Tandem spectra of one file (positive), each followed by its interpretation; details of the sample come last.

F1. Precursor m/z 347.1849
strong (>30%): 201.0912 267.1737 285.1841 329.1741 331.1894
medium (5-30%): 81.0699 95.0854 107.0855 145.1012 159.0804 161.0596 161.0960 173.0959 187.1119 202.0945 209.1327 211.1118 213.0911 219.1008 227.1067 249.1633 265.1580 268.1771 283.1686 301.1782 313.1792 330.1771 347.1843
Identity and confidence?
Composition C20H27O5+; not identified further. Estimated probability 1.00. Retention 3.4 min.
Annotated peaks: 81.0699: C6H9+; 95.0854: C7H11+; 107.0855: C8H11+; 145.1012: C11H13+; 159.0804: C11H11O+; 161.0596: C10H9O2+; 161.0960: C11H13O+; 173.0959: C12H13O+; 187.1119: C13H15O+; 201.0912: C13H13O2+; 209.1327: C16H17+; 211.1118: C15H15O+; 213.0911: C14H13O2+; 219.1008: C13H15O3+; 227.1067: C15H15O2+; 249.1633: C19H21+; 265.1580: C19H21O+; 267.1737: C19H23O+; 283.1686: C19H23O2+; 285.1841: C19H25O2+; 301.1782: C19H25O3+; 329.1741: C20H25O4+; 347.1843: C20H27O5+ (precursor)

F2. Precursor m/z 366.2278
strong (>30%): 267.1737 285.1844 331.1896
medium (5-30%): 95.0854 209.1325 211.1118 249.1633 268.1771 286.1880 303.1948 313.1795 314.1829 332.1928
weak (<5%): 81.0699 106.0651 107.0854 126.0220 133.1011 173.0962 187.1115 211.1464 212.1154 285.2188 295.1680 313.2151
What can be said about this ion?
Ion C20H32NO5+, likely [M+NH4]+ of C20H28O5; structure open. Likely class: Prenol lipids. Estimated probability 0.94. Retention 3.5 min.
Annotated peaks: 95.0854: C7H11+; 187.1115: C13H15O+; 249.1633: C19H21+; 267.1737: C19H23O+; 285.1844: C19H25O2+; 303.1948: C19H27O3+; 313.1795: C20H25O3+; 331.1896: C20H27O4+

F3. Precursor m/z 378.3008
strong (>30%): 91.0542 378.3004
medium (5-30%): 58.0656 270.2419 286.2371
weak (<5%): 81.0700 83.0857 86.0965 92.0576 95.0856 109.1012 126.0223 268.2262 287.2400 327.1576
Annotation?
Composition C23H40NO3+; not identified further. Estimated probability 1.00. Retention 3.4 min.
Annotated peaks: 58.0656: C3H8N+; 81.0700: C6H9+; 86.0965: C5H12N+; 91.0542: C7H7+; 95.0856: C7H11+; 268.2262: C16H30NO2+; 270.2419: C16H32NO2+; 286.2371: C16H32NO3+; 378.3004: C23H40NO3+ (precursor)

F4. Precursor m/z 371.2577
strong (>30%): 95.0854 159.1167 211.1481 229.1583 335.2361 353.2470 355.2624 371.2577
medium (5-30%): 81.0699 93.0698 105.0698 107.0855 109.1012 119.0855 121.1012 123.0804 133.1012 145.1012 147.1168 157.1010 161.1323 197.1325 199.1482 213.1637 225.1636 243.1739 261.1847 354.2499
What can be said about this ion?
Composition C24H35O3+; not identified further. Likely class: Steroids and steroid derivatives. Estimated probability 1.00. Retention 3.6 min.
Annotated peaks: 81.0699: C6H9+; 93.0698: C7H9+; 95.0854: C7H11+; 105.0698: C8H9+; 107.0855: C8H11+; 109.1012: C8H13+; 119.0855: C9H11+; 121.1012: C9H13+; 123.0804: C8H11O+; 133.1012: C10H13+; 145.1012: C11H13+; 147.1168: C11H15+; 157.1010: C12H13+; 159.1167: C12H15+; 161.1323: C12H17+; 197.1325: C15H17+; 199.1482: C15H19+; 211.1481: C16H19+; 213.1637: C16H21+; 225.1636: C17H21+; 229.1583: C16H21O+; 243.1739: C17H23O+; 261.1847: C17H25O2+; 335.2361: C24H31O+; 353.2470: C24H33O2+; 371.2577: C24H35O3+ (precursor)

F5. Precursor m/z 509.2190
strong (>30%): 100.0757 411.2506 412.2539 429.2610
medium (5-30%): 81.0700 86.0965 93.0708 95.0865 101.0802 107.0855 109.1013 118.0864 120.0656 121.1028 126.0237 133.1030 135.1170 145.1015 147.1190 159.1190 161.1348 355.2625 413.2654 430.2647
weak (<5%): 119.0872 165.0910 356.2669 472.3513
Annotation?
Ion C24H38NaO8S+, likely [M+Na]+ of C24H38O8S; structure open. Likely class: Steroids and steroid derivatives. Estimated probability 0.92. Retention 3.7 min.
Chance of each structure for C24H38O8S [M+Na]+: CC(CCC(=O)O)C1CCC2C3C(OS(=O)(=O)O)CC4CC(=O)CCC4(C)C3CC(O)C12C, p=0.07; CC(CCC(=O)O)C1CCC2C3C(O)CC4CC(OS(=O)(=O)O)CCC4(C)C3CC(=O)C12C (in silico), p=0.04; other, p=0.89
Annotated peaks: 81.0700: C6H9+; 93.0708: C7H9+; 95.0865: C7H11+; 107.0855: C8H11+; 109.1013: C8H13+; 135.1170: C10H15+; 145.1015: C11H13+; 147.1190: C8H19S+; 159.1190: C9H19S+; 161.1348: C9H21S+; 165.0910: C10H13O2+; 355.2625: C22H36NaO2+; 411.2506: C24H36NaO4+; 413.2654: C24H38NaO4+; 429.2610: C24H38NaO5+

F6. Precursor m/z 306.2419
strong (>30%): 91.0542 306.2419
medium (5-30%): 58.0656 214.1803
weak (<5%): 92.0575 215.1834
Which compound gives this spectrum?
Ion C19H32NO2+, likely [M]+ of C19H32NO2; structure open. Likely class: Benzene and substituted derivatives. Estimated probability 0.97. Retention 3.3 min.
Chance of each structure for C19H32NO2 [M]+: C[N+](C)(CCCCCCCCCC(=O)O)Cc1ccccc1 (in silico), p=0.21; other, p=0.79
Annotated peaks: 58.0656: C3H8N+; 91.0542: C7H7+; 214.1803: C12H24NO2+; 306.2419: C19H32NO2+ (precursor)

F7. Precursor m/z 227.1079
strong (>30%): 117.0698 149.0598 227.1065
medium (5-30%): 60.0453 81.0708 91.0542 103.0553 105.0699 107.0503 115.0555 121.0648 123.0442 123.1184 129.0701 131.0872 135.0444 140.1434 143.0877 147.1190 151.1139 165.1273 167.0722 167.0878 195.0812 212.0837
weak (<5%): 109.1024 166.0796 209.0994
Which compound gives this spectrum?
Composition C15H15O2+; not identified further. Estimated probability 0.97. Retention 3.6 min.
Chance of each structure for C15H14O2 [M+H]+: Pinosylvin methyl ether, COc1cc(O)cc(C=Cc2ccccc2)c1, p=0.10; other, p=0.90
Annotated peaks: 81.0708: C6H9+; 91.0542: C7H7+; 103.0553: C8H7+; 105.0699: C8H9+; 107.0503: C7H7O+; 115.0555: C9H7+; 117.0698: C9H9+; 121.0648: C8H9O+; 123.0442: C7H7O2+; 129.0701: C10H9+; 135.0444: C8H7O2+; 149.0598: C9H9O2+; 195.0812: C14H11O+; 227.1065: C15H15O2+ (precursor)

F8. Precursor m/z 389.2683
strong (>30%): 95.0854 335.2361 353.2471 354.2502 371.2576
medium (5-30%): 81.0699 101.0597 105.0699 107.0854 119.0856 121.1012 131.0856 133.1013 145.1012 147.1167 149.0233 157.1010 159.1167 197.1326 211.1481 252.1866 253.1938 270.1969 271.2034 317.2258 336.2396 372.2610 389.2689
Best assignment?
Composition C24H37O4+; not identified further. Likely class: Steroids and steroid derivatives. Estimated probability 1.00. Retention 3.6 min.
Annotated peaks: 81.0699: C6H9+; 95.0854: C7H11+; 101.0597: C5H9O2+; 105.0699: C8H9+; 107.0854: C8H11+; 119.0856: C9H11+; 121.1012: C9H13+; 131.0856: C10H11+; 133.1013: C10H13+; 145.1012: C11H13+; 147.1167: C11H15+; 149.0233: C8H5O3+; 157.1010: C12H13+; 159.1167: C12H15+; 197.1326: C15H17+; 211.1481: C16H19+; 253.1938: C19H25+; 317.2258: C24H29+; 335.2361: C24H31O+; 353.2471: C24H33O2+; 371.2576: C24H35O3+; 389.2689: C24H37O4+ (precursor)

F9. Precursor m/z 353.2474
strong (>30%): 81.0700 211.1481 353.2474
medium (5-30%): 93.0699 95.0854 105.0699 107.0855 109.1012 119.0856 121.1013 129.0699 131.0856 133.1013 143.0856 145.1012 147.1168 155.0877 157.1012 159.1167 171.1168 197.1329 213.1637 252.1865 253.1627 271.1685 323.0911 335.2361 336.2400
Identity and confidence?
Composition C24H33O2+; not identified further. Likely class: Steroids and steroid derivatives. Possibly formed in the source. Estimated probability 0.99. Possibly an in-source product of F4. Retention 3.6 min.
Annotated peaks: 81.0700: C6H9+; 93.0699: C7H9+; 95.0854: C7H11+; 105.0699: C8H9+; 107.0855: C8H11+; 109.1012: C8H13+; 119.0856: C9H11+; 121.1013: C9H13+; 129.0699: C10H9+; 131.0856: C10H11+; 133.1013: C10H13+; 143.0856: C11H11+; 145.1012: C11H13+; 147.1168: C11H15+; 157.1012: C12H13+; 159.1167: C12H15+; 171.1168: C13H15+; 197.1329: C15H17+; 211.1481: C16H19+; 213.1637: C16H21+; 271.1685: C18H23O2+; 335.2361: C24H31O+; 353.2474: C24H33O2+ (precursor)

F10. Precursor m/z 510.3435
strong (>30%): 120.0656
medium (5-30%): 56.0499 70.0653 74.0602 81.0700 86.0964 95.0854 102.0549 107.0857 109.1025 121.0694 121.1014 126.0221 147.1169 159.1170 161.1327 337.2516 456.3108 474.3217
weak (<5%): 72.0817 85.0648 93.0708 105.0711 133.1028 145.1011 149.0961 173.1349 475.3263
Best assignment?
Ion C28H48NO7+, likely [M+H]+ of C28H47NO7; structure open. Likely class: Steroids and steroid derivatives. Estimated probability 0.90. Retention 3.6 min.
Chance of each structure for C28H47NO7 [M+H]+: Thr-bMCA, CC(O)C(NC(=O)CCC(C)C1CCC2C3C(O)C(O)C4CC(O)CCC4(C)C3CCC12C)C(=O)O (in silico), p=0.04; Thr-CA, CC(O)C(NC(=O)CCC(C)C1CCC2C3C(O)CC4CC(O)CCC4(C)C3CC(O)C12C)C(=O)O, p=0.03; CC(CCC(=O)NC(CCO)C(=O)O)C1CCC2C3C(O)C(O)C4CC(O)CCC4(C)C3CCC12C (in silico), p=0.03; other, p=0.90
Annotated peaks: 56.0499: C3H6N+; 70.0653: C4H8N+; 74.0602: C3H8NO+; 81.0700: C6H9+; 86.0964: C5H12N+; 95.0854: C7H11+; 102.0549: C4H8NO2+; 105.0711: C8H9+; 107.0857: C8H11+; 109.1025: C8H13+; 120.0656: C4H10NO3+; 121.1014: C9H13+; 145.1011: C11H13+; 147.1169: C11H15+; 159.1170: C12H15+; 161.1327: C12H17+; 456.3108: C28H42NO4+; 474.3217: C28H44NO5+

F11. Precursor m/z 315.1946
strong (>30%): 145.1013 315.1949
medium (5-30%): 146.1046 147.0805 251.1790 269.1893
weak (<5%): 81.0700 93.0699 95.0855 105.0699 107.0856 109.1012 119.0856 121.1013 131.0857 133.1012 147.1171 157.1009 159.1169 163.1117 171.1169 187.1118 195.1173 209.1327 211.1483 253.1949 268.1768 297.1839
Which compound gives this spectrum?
Composition C20H27O3+; not identified further. Estimated probability 1.00. Retention 3.5 min.
Annotated peaks: 81.0700: C6H9+; 93.0699: C7H9+; 95.0855: C7H11+; 107.0856: C8H11+; 109.1012: C8H13+; 119.0856: C9H11+; 121.1013: C9H13+; 131.0857: C10H11+; 133.1012: C10H13+; 145.1013: C11H13+; 147.0805: C10H11O+; 147.1171: C11H15+; 157.1009: C12H13+; 159.1169: C12H15+; 171.1169: C13H15+; 195.1173: C15H15+; 209.1327: C16H17+; 211.1483: C16H19+; 251.1790: C19H23+; 253.1949: C19H25+; 269.1893: C19H25O+; 297.1839: C20H25O2+; 315.1949: C20H27O3+ (precursor)

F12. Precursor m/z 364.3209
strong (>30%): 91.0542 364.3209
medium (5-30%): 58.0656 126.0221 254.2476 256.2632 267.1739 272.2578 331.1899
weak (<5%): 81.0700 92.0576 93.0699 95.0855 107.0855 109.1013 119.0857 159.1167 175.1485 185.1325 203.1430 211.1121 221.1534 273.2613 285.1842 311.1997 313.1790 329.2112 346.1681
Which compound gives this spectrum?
Composition C23H42NO2+; not identified further. Estimated probability 0.96. Retention 3.4 min.
Chance of each structure for C23H42NO2 [M]+: benzoxonium chloride, CCCCCCCCCCCC[N+](CCO)(CCO)Cc1ccccc1, p=0.06; C[N+](C)(CCCCCCCCCCCCC(O)CO)Cc1ccccc1 (in silico), p=0.06; other, p=0.88
Annotated peaks: 58.0656: C3H8N+; 81.0700: C6H9+; 91.0542: C7H7+; 93.0699: C7H9+; 95.0855: C7H11+; 107.0855: C8H11+; 109.1013: C8H13+; 119.0857: C9H11+; 159.1167: C12H15+; 175.1485: C13H19+; 185.1325: C14H17+; 221.1534: C14H21O2+; 254.2476: C16H32NO+; 256.2632: C16H34NO+; 272.2578: C16H34NO2+; 364.3209: C23H42NO2+ (precursor)

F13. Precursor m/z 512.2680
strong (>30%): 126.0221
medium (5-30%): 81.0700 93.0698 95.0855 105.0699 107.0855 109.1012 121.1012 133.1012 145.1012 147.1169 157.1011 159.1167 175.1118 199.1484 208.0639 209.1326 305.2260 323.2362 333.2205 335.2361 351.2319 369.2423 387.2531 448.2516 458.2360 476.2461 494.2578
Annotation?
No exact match. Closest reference: taurohyocholic acid, CC(CCC(=O)NCCS(=O)(=O)O)C1CCC2C3C(O)C(O)C4CC(O)CCC4(C)C3CCC12C ([M+H-2H2O]+ 480.2778), shifted by +31.9898 (+O2). That gives C26H42NO7S+. The link is tentative. Retention 3.4 min.
Annotated peaks: 81.0700: C6H9+; 93.0698: C7H9+; 95.0855: C7H11+; 105.0699: C8H9+; 107.0855: C8H11+; 109.1012: C8H13+; 121.1012: C9H13+; 126.0221: C2H8NO3S+; 133.1012: C10H13+; 145.1012: C11H13+; 147.1169: C11H15+; 157.1011: C12H13+; 159.1167: C12H15+; 175.1118: C12H15O+; 199.1484: C15H19+; 208.0639: C7H14NO4S+; 209.1326: C16H17+; 351.2319: C24H31O2+; 369.2423: C24H33O3+; 387.2531: C24H35O4+; 494.2578: C26H40NO6S+

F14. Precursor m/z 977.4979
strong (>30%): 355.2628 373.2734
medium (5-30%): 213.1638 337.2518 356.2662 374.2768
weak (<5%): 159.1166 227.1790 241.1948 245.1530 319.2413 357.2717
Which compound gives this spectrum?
Composition C48H81O16S2+; not identified further. Likely class: Steroids and steroid derivatives. Estimated probability 1.00. Retention 3.7 min.
Chance of each structure for C24H40O8S [2M+H]+: Cholic acid 3-sulfate, CC(CCC(=O)O)C1CCC2C3C(O)CC4CC(OS(=O)(=O)O)CCC4(C)C3CC(O)C12C, p=0.13; other, p=0.87
Annotated peaks: 213.1638: C16H21+; 337.2518: C24H33O+; 355.2628: C24H35O2+; 373.2734: C24H37O3+

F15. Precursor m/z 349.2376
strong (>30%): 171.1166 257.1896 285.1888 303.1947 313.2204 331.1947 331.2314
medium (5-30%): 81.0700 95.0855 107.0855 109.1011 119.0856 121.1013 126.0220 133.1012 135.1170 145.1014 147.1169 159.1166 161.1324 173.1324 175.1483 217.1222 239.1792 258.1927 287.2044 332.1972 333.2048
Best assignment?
Composition C21H33O4+; not identified further. Estimated probability 0.99. Retention 3.7 min.
Chance of each structure: Alfadolone, CC12CC(=O)C3C(CCC4CC(O)CCC43C)C1CCC2C(=O)CO as [M+H]+, p=0.24; CC(=O)C1(O)CCC2C3CCC4CC(O)CCC4(C)C3C(=O)CC21C as [M+H]+, p=0.11; CC12CCCCC1CCC1C2C2CC3(C(O)O2)C(C(=O)CO)CCC13 as [M+H]+, p=0.07; CC12CCC(O)CC1CCC1C2C(O)CC2(C)C1CCC2(O)C(=O)CO as [M+H-H2O]+, p=0.07; CC(=O)C1CCC2C3CCC4CC(O)C(O)CC4(C)C3C(=O)CC12C as [M+H]+, p=0.05; other, p=0.46
Annotated peaks: 81.0700: C6H9+; 95.0855: C7H11+; 107.0855: C8H11+; 109.1011: C8H13+; 119.0856: C9H11+; 121.1013: C9H13+; 133.1012: C10H13+; 135.1170: C10H15+; 145.1014: C11H13+; 147.1169: C11H15+; 159.1166: C12H15+; 161.1324: C12H17+; 171.1166: C13H15+; 173.1324: C13H17+; 175.1483: C13H19+; 217.1222: C14H17O2+; 239.1792: C18H23+; 257.1896: C18H25O+; 303.1947: C19H27O3+; 333.2048: C20H29O4+

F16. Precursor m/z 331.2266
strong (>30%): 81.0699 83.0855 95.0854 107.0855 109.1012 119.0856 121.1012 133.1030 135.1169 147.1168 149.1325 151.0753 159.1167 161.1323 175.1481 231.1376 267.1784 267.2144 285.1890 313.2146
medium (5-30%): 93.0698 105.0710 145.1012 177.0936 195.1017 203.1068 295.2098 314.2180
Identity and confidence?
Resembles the [M+H-H2O]+ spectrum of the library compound (CC(CC(=O)O)C1CCC2C3CC(O)C4CC(O)CCC4(C)C3CCC12C, m/z 361.2737); the precursor differs by -C2H6. Ion formula C21H31O3+. The scaffold is a hypothesis. Retention 3.6 min.
Annotated peaks: 95.0854: C7H11+; 105.0710: C8H9+; 107.0855: C8H11+; 109.1012: C8H13+; 119.0856: C9H11+; 121.1012: C9H13+; 135.1169: C10H15+; 145.1012: C11H13+; 147.1168: C11H15+; 149.1325: C11H17+; 151.0753: C9H11O2+; 159.1167: C12H15+; 161.1323: C12H17+; 175.1481: C13H19+; 203.1068: C13H15O2+; 231.1376: C15H19O2+; 313.2146: C21H29O2+

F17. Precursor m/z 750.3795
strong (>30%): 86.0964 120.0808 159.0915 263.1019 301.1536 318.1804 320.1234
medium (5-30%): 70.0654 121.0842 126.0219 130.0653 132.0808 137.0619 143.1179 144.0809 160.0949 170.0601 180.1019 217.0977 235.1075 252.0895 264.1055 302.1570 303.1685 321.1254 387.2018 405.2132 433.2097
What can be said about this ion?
Ion C38H52N7O9+, likely [M+H]+ of C38H51N7O9; structure open. Likely class: Polypeptides. Estimated probability 0.96. Retention 3.5 min.
Annotated peaks: 70.0654: C4H8N+; 86.0964: C5H12N+; 120.0808: C8H10N+; 130.0653: C9H8N+; 132.0808: C9H10N+; 143.1179: C7H15N2O+; 144.0809: C10H10N+; 159.0915: C10H11N2+; 170.0601: C11H8NO+; 180.1019: C10H14NO2+; 217.0977: C12H13N2O2+; 235.1075: C12H15N2O3+; 301.1536: C17H21N2O3+; 318.1804: C17H24N3O3+

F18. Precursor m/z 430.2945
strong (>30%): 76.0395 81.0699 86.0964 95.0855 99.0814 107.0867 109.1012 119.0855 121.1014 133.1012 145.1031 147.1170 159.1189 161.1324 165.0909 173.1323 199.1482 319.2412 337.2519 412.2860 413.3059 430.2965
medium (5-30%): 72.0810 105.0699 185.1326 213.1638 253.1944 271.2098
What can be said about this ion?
Composition C26H40NO4+; not identified further. Likely class: Steroids and steroid derivatives. Estimated probability 1.00. Retention 3.5 min.
Annotated peaks: 72.0810: C4H10N+; 76.0395: C2H6NO2+; 81.0699: C6H9+; 86.0964: C5H12N+; 95.0855: C7H11+; 99.0814: C6H11O+; 105.0699: C8H9+; 107.0867: C8H11+; 109.1012: C8H13+; 119.0855: C9H11+; 121.1014: C9H13+; 133.1012: C10H13+; 147.1170: C11H15+; 161.1324: C12H17+; 165.0909: C10H13O2+; 173.1323: C13H17+; 185.1326: C14H17+; 199.1482: C15H19+; 213.1638: C16H21+; 253.1944: C19H25+; 319.2412: C24H31+; 337.2519: C24H33O+; 412.2860: C26H38NO3+; 430.2965: C26H40NO4+ (precursor)

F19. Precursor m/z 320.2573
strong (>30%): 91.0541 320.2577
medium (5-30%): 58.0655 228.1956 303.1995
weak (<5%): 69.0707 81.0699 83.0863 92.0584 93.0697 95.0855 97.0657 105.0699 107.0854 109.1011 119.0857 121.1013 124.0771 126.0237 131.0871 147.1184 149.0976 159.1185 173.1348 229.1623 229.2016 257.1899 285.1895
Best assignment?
Ion C20H34NO2+, likely [M]+ of C20H34NO2; structure open. Estimated probability 0.93. Retention 3.6 min.
Chance of each structure for C20H34NO2 [M]+: C[N+](C)(CCCCCCCCCCC(=O)O)Cc1ccccc1 (in silico), p=0.17; other, p=0.83
Annotated peaks: 58.0655: C3H8N+; 69.0707: C5H9+; 81.0699: C6H9+; 83.0863: C6H11+; 91.0541: C7H7+; 93.0697: C7H9+; 95.0855: C7H11+; 97.0657: C6H9O+; 105.0699: C8H9+; 107.0854: C8H11+; 109.1011: C8H13+; 119.0857: C9H11+; 121.1013: C9H13+; 228.1956: C13H26NO2+; 257.1899: C18H25O+; 320.2577: C20H34NO2+ (precursor)

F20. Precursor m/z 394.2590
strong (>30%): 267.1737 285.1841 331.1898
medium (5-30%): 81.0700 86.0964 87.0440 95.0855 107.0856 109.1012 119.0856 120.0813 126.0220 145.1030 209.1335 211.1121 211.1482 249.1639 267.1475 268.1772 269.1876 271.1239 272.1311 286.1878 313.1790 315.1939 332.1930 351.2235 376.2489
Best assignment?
Composition C22H36NO5+; not identified further. Likely class: Prenol lipids. Estimated probability 0.99. Retention 3.5 min.
Annotated peaks: 81.0700: C6H9+; 87.0440: C4H7O2+; 95.0855: C7H11+; 107.0856: C8H11+; 109.1012: C8H13+; 119.0856: C9H11+; 209.1335: C16H17+; 211.1121: C15H15O+; 211.1482: C16H19+; 249.1639: C19H21+; 267.1737: C19H23O+; 285.1841: C19H25O2+; 313.1790: C20H25O3+; 315.1939: C20H27O3+; 331.1898: C20H27O4+; 376.2489: C22H34NO4+

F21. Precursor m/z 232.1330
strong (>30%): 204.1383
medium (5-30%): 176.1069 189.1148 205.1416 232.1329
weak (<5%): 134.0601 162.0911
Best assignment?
Composition C14H18NO2+; not identified further. Estimated probability 1.00. Retention 3.7 min.
Annotated peaks: 176.1069: C11H14NO+; 204.1383: C13H18NO+; 232.1329: C14H18NO2+ (precursor)

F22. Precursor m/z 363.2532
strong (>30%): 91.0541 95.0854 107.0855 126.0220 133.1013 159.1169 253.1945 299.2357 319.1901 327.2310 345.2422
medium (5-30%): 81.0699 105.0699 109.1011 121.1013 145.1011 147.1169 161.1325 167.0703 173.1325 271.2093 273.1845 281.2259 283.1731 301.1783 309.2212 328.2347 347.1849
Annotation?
Composition C22H35O4+; not identified further. Likely class: Steroids and steroid derivatives. Estimated probability 1.00. Retention 3.5 min.
Annotated peaks: 81.0699: C6H9+; 91.0541: C7H7+; 95.0854: C7H11+; 105.0699: C8H9+; 107.0855: C8H11+; 109.1011: C8H13+; 121.1013: C9H13+; 133.1013: C10H13+; 145.1011: C11H13+; 147.1169: C11H15+; 159.1169: C12H15+; 161.1325: C12H17+; 167.0703: C9H11O3+; 173.1325: C13H17+; 253.1945: C19H25+; 273.1845: C18H25O2+; 281.2259: C21H29+; 299.2357: C21H31O+; 301.1783: C19H25O3+; 309.2212: C22H29O+; 319.1901: C19H27O4+; 327.2310: C22H31O2+; 345.2422: C22H33O3+

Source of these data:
Species: Mus musculus
Mass spectrometer: Q-Exactive
Preparation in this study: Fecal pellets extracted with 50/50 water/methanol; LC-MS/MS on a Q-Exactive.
Treatment: room air control
Dose: 8 weeks
Extract: 50/50 water/methanol
Material: feces
Latitude and longitude as deposited: 32.84 N, 117.26 W
Genotype: LDLR knockout
Medium: high-fat diet
Setting: On counter
Time: collection 6
Cage: 3
Title: Mouse Fecal Metabolites
MassIVE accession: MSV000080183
